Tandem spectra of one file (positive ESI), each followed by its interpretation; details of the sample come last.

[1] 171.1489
INTENSE [>25%] | 171.149 [precursor], 130.050, 112.076 [C6H10NO+ (loss of C3H9N)], 100.076 [C5H10NO+ (loss of C4H9N)], 84.044 [C4H6NO+ (loss of C5H13N)]
MODERATE [5-25%] | 154.035, 152.071, 130.086, 126.091 [C7H12NO+ (loss of C2H7N)], 126.055, 125.071, 89.071 [C3H9N2O+ (loss of C6H10)], 84.081 [C5H10N+ (loss of C4H9NO)], 70.065 [C4H8N+ (loss of C5H11NO)]
Annotation: Ion formula C9H19N2O+; adduct and structure open. Confidence 0.98. It comes off at 19 s.

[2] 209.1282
INTENSE [>25%] | 209.128 [precursor], 110.060 [C6H8NO+ (loss of C5H9NO)], 109.076 [C6H9N2+ (loss of C5H8O2)], 101.060 [C5H9O2+ (loss of C6H8N2)], 55.055 [C4H7+ (loss of C7H10N2O2)]
MODERATE [5-25%] | 186.061, 186.009, 84.081 [C5H10N+ (loss of C6H7NO2)], 83.049 [C5H7O+ (loss of C6H10N2O)], 81.034 [C5H5O+ (loss of C6H12N2O)], 59.050 [C3H7O+ (loss of C8H10N2O)]
FAINT [<5%] | 204.072, 144.050, 70.065 [C4H8N+ (loss of C7H9NO2)]
Annotation: Ion formula C11H17N2O2+; adduct and structure open. Confidence 0.92. It comes off at 18 s.

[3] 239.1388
INTENSE [>25%] | 239.140 [precursor], 140.034 [C6H6NO3+ (loss of C6H13N)], 139.086 [C7H11N2O+ (loss of C5H8O2)], 101.060 [C5H9O2+ (loss of C7H10N2O)], 84.081 [C5H10N+ (loss of C7H9NO3)], 58.066 [C3H8N+ (loss of C9H11NO3)], 55.055 [C4H7+ (loss of C8H12N2O3)]
MODERATE [5-25%] | 224.090, 221.128 [C12H17N2O2+ (loss of H2O)], 175.123 [C11H15N2+ (loss of CH2O2 + H2O)], 140.070 [C7H10NO2+ (loss of C5H9NO)], 138.055 [C7H8NO2+ (loss of C5H11NO)], 102.091 [C5H12NO+ (loss of C7H7NO2)], 72.081 [C4H10N+ (loss of C8H9NO3)]
Annotation: Ion formula C12H19N2O3+; adduct and structure open. Confidence 0.97. It comes off at 24 s.

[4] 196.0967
INTENSE [>25%] | 196.096 [precursor], 101.060 [C5H9O2+ (loss of C5H5NO)], 96.044 [C5H6NO+ (loss of C5H8O2)], 55.055 [C4H7+ (loss of C6H7NO3)]
MODERATE [5-25%] | 174.095, 173.029, 172.952, 155.019, 136.112, 131.019, 112.087, 84.081 [C5H10N+ (loss of C5H4O3)], 83.049 [C5H7O+ (loss of C5H7NO2)], 70.065 [C4H8N+ (loss of C6H6O3)]
Annotation: Ion formula C10H14NO3+; adduct and structure open. Confidence 0.99. It comes off at 17 s.

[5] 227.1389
INTENSE [>25%] | 227.138 [precursor], 126.055 [C6H8NO2+ (loss of C5H11NO)], 84.081 [C5H10N+ (loss of C6H9NO3)]
MODERATE [5-25%] | 209.128 [C11H17N2O2+ (loss of H2O)], 187.009, 179.118 [C10H15N2O+ (loss of CH4O2)], 127.058, 116.071 [C5H10NO2+ (loss of C6H9NO)], 108.044 [C6H6NO+ (loss of C5H13NO2)], 101.060 [C5H9O2+ (loss of C6H10N2O)], 83.049 [C5H7O+ (loss of C6H12N2O2)], 82.065 [C5H8N+ (loss of C6H11NO3)], 70.065 [C4H8N+ (loss of C7H11NO3)], 55.055 [C4H7+ (loss of C7H12N2O3)]
Annotation: Ion formula C11H19N2O3+; adduct and structure open. Confidence 0.98. It comes off at 20 s.

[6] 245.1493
INTENSE [>25%] | 245.149 [precursor], 100.076 [C5H10NO+ (loss of C6H11NO3)]
MODERATE [5-25%] | 158.081 [C7H12NO3+ (loss of C4H9NO)], 146.092, 145.098 [C6H13N2O2+ (loss of C5H8O2)], 118.086 [C5H12NO2+ (loss of C6H9NO2)], 101.060 [C5H9O2+ (loss of C6H12N2O2)], 84.081 [C5H10N+ (loss of C6H11NO4)], 70.065 [C4H8N+ (loss of C7H13NO4)]
FAINT [<5%] | 157.097 [C7H13N2O2+ (loss of C4H8O2)], 116.070 [C5H10NO2+ (loss of C6H11NO2)], 115.086 [C5H11N2O+ (loss of C6H10O3)], 83.049 [C5H7O+ (loss of C6H14N2O3)], 55.055 [C4H7+ (loss of C7H14N2O4)]
Annotation: Ion formula C11H21N2O4+; adduct and structure open. Confidence 1.00. It comes off at 27 s.

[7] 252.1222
INTENSE [>25%] | 252.122 [precursor], 152.071 [C8H10NO2+ (loss of C5H8O2)], 136.061 [C4H10NO4+ (loss of C9H8)], 101.060 [C5H9O2+ (loss of C8H9NO2)]
MODERATE [5-25%] | 207.075, 161.070, 130.086 [C6H12NO2+ (loss of C7H6O2)], 122.071, 121.064 [C8H9O+ (loss of C5H9NO3)], 84.081 [C5H10N+ (loss of C8H8O4)], 83.049 [C5H7O+ (loss of C8H11NO3)], 70.065 [C4H8N+ (loss of C9H10O4)], 59.061, 55.055 [C4H7+ (loss of C9H11NO4)]
Annotation: Ion formula C13H18NO4+; adduct and structure open. Confidence 0.99. It comes off at 24 s.

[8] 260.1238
INTENSE [>25%] | 260.124 [precursor], 146.092 [C5H12N3O2+ (loss of C5H6O3)]
MODERATE [5-25%] | 242.114 [C10H16N3O4+ (loss of H2O)], 218.984, 200.103 [C8H14N3O3+ (loss of C2H4O2)], 84.081 [C5H10N+ (loss of C5H8N2O5)]
FAINT [<5%] | 188.956, 182.093 [C8H12N3O2+ (loss of C2H6O3)], 147.113 [C6H15N2O2+ (loss of C4H3NO3)], 130.086 [C6H12NO2+ (loss of C4H6N2O3)], 129.102 [C6H13N2O+ (loss of C4H5NO4)], 87.044 [C4H7O2+ (loss of C6H11N3O3)], 86.060 [C4H8NO+ (loss of C6H10N2O4)], 84.960
Annotation: Ion formula C10H18N3O5+; adduct and structure open. Confidence 0.98. It comes off at 17 s.

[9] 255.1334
INTENSE [>25%] | 255.135 [precursor], 195.113 [C10H15N2O2+ (loss of C2H4O2)], 84.081 [C5H10N+ (loss of C7H9NO4)], 70.065 [C4H8N+ (loss of C8H11NO4)]
MODERATE [5-25%] | 209.128 [C11H17N2O2+ (loss of CH2O2)], 208.061, 155.081 [C7H11N2O2+ (loss of C5H8O2)], 139.050 [C6H7N2O2+ (loss of C6H12O2)], 133.031, 130.086 [C6H12NO2+ (loss of C6H7NO2)], 123.092 [C7H11N2+ (loss of C5H8O4)], 111.055 [C5H7N2O+ (loss of C7H12O3)], 110.071, 101.060 [C5H9O2+ (loss of C7H10N2O2)]
Annotation: Ion formula C12H19N2O4+; adduct and structure open. Confidence 0.99. It comes off at 24 s.

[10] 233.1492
INTENSE [>25%] | 187.144 [C9H19N2O2+ (loss of CH2O2)], 132.102 [C6H14NO2+ (loss of C4H7NO2)], 86.096 [C5H12N+ (loss of C5H9NO4)], 74.060 [C3H8NO+ (loss of C7H13NO3)]
MODERATE [5-25%] | 233.150 [precursor], 84.960, 56.050 [C3H6N+ (loss of C7H15NO4)]
FAINT [<5%] | 216.123, 187.086, 176.938, 101.071, 84.081, 84.044, 70.065
Annotation: Ion formula C10H21N2O4+; adduct and structure open. Class: Carboxylic acids and derivatives. Confidence 1.00. It comes off at 31 s.

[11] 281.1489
INTENSE [>25%] | 281.150 [precursor], 84.081 [C5H10N+ (loss of C9H11NO4)]
MODERATE [5-25%] | 263.139 [C14H19N2O3+ (loss of H2O)], 181.097 [C9H13N2O2+ (loss of C5H8O2)], 176.070 [C10H10NO2+ (loss of C4H11NO2)], 163.087 [C9H11N2O+ (loss of C5H10O3)], 101.060 [C5H9O2+ (loss of C9H12N2O2)], 72.081 [C4H10N+]
FAINT [<5%] | 235.107 [C12H15N2O3+ (loss of C2H6O)], 182.081 [C9H12NO3+ (loss of C5H9NO)], 169.058, 136.076 [C8H10NO+ (loss of C6H11NO3)], 85.084, 55.055 [C4H7+]
Annotation: C14H21N2O4+; most likely C14H20N2O4 as [M+H]+. No structure assigned. Confidence 0.73. It comes off at 32 s.
Ranked candidates for C14H20N2O4 [M+H]+: 2-(5-aminopentanoylamino)-3-(4-hydroxyphenyl)propanoic acid, NCCCCC(=O)NC(Cc1ccc(O)cc1)C(=O)O 0.31; Val-Tyr, CC(C)C(N)C(=O)NC(Cc1ccc(O)cc1)C(=O)O 0.08; other 0.61

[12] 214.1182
INTENSE [>25%] | 214.119 [precursor], 196.109 [C9H14N3O2+ (loss of H2O)], 70.065 [C4H8N+ (loss of C5H8N2O3)]
MODERATE [5-25%] | 178.098 [C9H12N3O+ (loss of 2 H2O)], 168.113 [C8H14N3O+ (loss of CH2O2)], 144.102 [C7H14NO2+ (loss of C2H2N2O)], 128.071 [C6H10NO2+ (loss of C3H6N2O)], 127.087 [C6H11N2O+ (loss of C3H5NO2)], 126.091 [C7H12NO+ (loss of C2H4N2O2)], 116.071 [C5H10NO2+ (loss of C4H6N2O)], 101.060 [C5H9O2+ (loss of C4H7N3O)], 84.081 [C5H10N+ (loss of C4H6N2O3)], 72.081 [C4H10N+ (loss of C5H6N2O3)], 55.055 [C4H7+ (loss of C5H9N3O3)]
Annotation: C9H16N3O3+; most likely C9H15N3O3 as [M+H]+. No structure assigned. Confidence 0.87. It comes off at 24 s.
Ranked candidates for C9H15N3O3 [M+H]+: CC(C)C(NC(=O)C=CC(=N)N)C(=O)O (in silico) 0.08; CC(CO)NC(Cc1cnc[nH]1)C(=O)O 0.03; other 0.89

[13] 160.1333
INTENSE [>25%] | 160.133 [precursor], 101.060 [C5H9O2+ (loss of C3H9N)], 60.081 [C3H10N+ (loss of C5H8O2)]
MODERATE [5-25%] | 128.019, 83.049 [C5H7O+ (loss of C3H11NO)], 55.055 [C4H7+ (loss of C4H11NO2)]
FAINT [<5%] | 146.030, 133.034, 119.019, 114.091, 114.055, 113.964, 113.071, 70.065 [C4H8N+ (loss of C4H10O2)]
Annotation: Ion formula C8H18NO2+; adduct and structure open. Confidence 1.00. It comes off at 17 s.

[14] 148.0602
INTENSE [>25%] | 102.055 [C4H8NO2+ (loss of CH2O2)], 84.044 [C4H6NO+ (loss of CH2O2 + H2O)]
MODERATE [5-25%] | 148.060 [precursor], 130.086, 130.050 [C5H8NO3+ (loss of H2O)], 84.081
FAINT [<5%] | 130.017, 119.049, 101.115, 88.039, 85.048, 85.028 [C4H5O2+ (loss of CH5NO2)], 60.081, 56.050 [C3H6N+ (loss of C2H4O4)]
Annotation: glutamic acid, C5H9NO4, [M+H]+, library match (level 2). SMILES NC(CCC(=O)O)C(=O)O. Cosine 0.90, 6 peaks. It comes off at 20 s.

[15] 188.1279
INTENSE [>25%] | 188.128 [precursor], 128.071 [C6H10NO2+ (loss of C3H8O)], 100.076 [C5H10NO+ (loss of C4H8O2)], 84.081 [C5H10N+ (loss of C4H8O3)], 72.081 [C4H10N+ (loss of C5H8O3)]
MODERATE [5-25%] | 184.012, 171.149, 170.118 [C9H16NO2+ (loss of H2O)], 142.086 [C7H12NO2+ (loss of C2H6O)], 130.086 [C6H12NO2+ (loss of C3H6O)], 126.091 [C7H12NO+ (loss of C2H6O2)], 101.060 [C5H9O2+ (loss of C4H9NO)], 88.076 [C4H10NO+ (loss of C5H8O2)], 70.065 [C4H8N+ (loss of C5H10O3)]
Annotation: C9H18NO3+; most likely C9H17NO3 as [M+H]+. No structure assigned. Confidence 0.79. It comes off at 18 s.

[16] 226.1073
INTENSE [>25%] | 226.107 [precursor], 126.055 [C6H8NO2+ (loss of C5H8O2)], 108.044 [C6H6NO+ (loss of C5H10O3)], 101.060 [C5H9O2+ (loss of C6H7NO2)], 84.081 [C5H10N+ (loss of C6H6O4)], 55.055 [C4H7+ (loss of C7H9NO4)]
MODERATE [5-25%] | 208.095, 179.118, 125.071, 96.044 [C5H6NO+ (loss of C6H10O3)], 83.049 [C5H7O+ (loss of C6H9NO3)]
FAINT [<5%] | 140.034 [C6H6NO3+ (loss of C5H10O)], 70.065 [C4H8N+ (loss of C7H8O4)], 59.050 [C3H7O+ (loss of C8H9NO3)]
Annotation: C11H16NO4+; most likely C11H15NO4 as [M+H]+. No structure assigned. Confidence 0.78. It comes off at 22 s.
Ranked candidates for C11H15NO4 [M+H]+: 5-(3-hydroxy-2-methyl-4-oxo-1-pyridinyl)pentanoic acid, Cc1c(O)c(=O)ccn1CCCCC(=O)O 0.24; other 0.76

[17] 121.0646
INTENSE [>25%] | 121.065 [precursor], 103.054 [C8H7+ (loss of H2O)], 93.070 [C7H9+ (loss of CO)], 91.054 [C7H7+ (loss of CH2O)]
FAINT [<5%] | 105.045, 104.057, 95.049 [C6H7O+ (loss of C2H2)], 94.073, 92.057, 84.960, 81.034, 77.039, 55.018, 53.039 [C4H5+ (loss of C4H4O)]
Annotation: Ion formula C8H9O+; adduct and structure open. Confidence 1.00. It comes off at 19 s.

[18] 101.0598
INTENSE [>25%] | 101.060 [precursor], 59.050 [C3H7O+ (loss of C2H2O)], 56.050, 55.055 [C4H7+ (loss of CH2O2)]
MODERATE [5-25%] | 84.044, 83.049 [C5H7O+ (loss of H2O)], 82.014, 77.008, 72.081, 58.998
FAINT [<5%] | 83.014, 59.999, 57.053, 57.034
Annotation: C5H9O2+; most likely C5H8O2 as [M+H]+. No structure assigned. Confidence 0.96. It comes off at 16 s.
Ranked candidates for C5H8O2 [M+H]+: 5-valerolactone, O=C1CCCCO1 0.24; 4-pentenoic acid, C=CCCC(=O)O 0.05; Gamma-Valerolactone, CC1CCC(=O)O1 0.05; Glutaraldehyde, O=CCCCC=O 0.03; other 0.63

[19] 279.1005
INTENSE [>25%] | 150.058 [C5H12NO2S+ from *NC(CCSC)C(=O)O], 133.032 [C5H9O2S+ from *C(CCSC)C(=O)O], 104.053 [C4H10NS+ (loss of C6H9NO5)], 84.045 [C4H6NO+ (loss of C6H13NO4S)]
MODERATE [5-25%] | 279.099 [precursor], 262.074 [C10H16NO5S+ (loss of NH3)], 216.069 [C9H14NO3S+ (loss of CH5NO2)], 168.066 [C8H10NO3+ (loss of C2H9NO2S)], 130.050 [C5H8NO3+ from *C(=O)CCC(N)C(=O)O], 102.055 [C4H8NO2+ from *CCC(N)C(=O)O], 84.081, 61.011 [C2H5S+], 56.050 [C3H6N+]
FAINT [<5%] | 70.065
Annotation: Putatively gamma-Glutamylmethionine (C10H18N2O5S, [M+H]+): CSCCC(NC(=O)CCC(N)C(=O)O)C(=O)O No standard was run, so an isomer is possible. (Organic acids and derivatives > Carboxylic acids and derivatives). It comes off at 28 s.

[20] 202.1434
INTENSE [>25%] | 202.144 [precursor], 184.133 [C10H18NO2+ (loss of H2O)], 100.076 [C5H10NO+ (loss of C5H10O2)], 86.097 [C5H12N+ (loss of C5H8O3)], 84.081 [C5H10N+ (loss of C5H10O3)]
MODERATE [5-25%] | 157.076, 156.138 [C9H18NO+ (loss of CH2O2)], 156.102 [C8H14NO2+ (loss of C2H6O)], 142.087 [C7H12NO2+ (loss of C3H8O)], 130.086 [C6H12NO2+ (loss of C4H8O)], 128.071 [C6H10NO2+ (loss of C4H10O)], 102.092 [C5H12NO+ (loss of C5H8O2)], 101.060 [C5H9O2+ (loss of C5H11NO)], 70.066 [C4H8N+ (loss of C6H12O3)]
Annotation: C10H20NO3+; most likely C10H19NO3 as [M+H]+. No structure assigned. Confidence 0.82. It comes off at 25 s.
Ranked candidates for C10H19NO3 [M+H]+: CC(=O)CC(C)NC(C(=O)O)C(C)C 0.24; Val-C5:0, CCCCC(=O)NC(C(=O)O)C(C)C 0.04; other 0.72

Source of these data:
Organism or sample type: Rattus norvegicus
Mass spectrometer: Q Exactive
Preparation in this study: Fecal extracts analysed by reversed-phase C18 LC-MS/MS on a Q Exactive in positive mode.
Material: feces
Treatment: control diet
Project: ONR Primary - Rat - fecal
Tags: ONR, Stool, metabolomics, sleep, GNPS
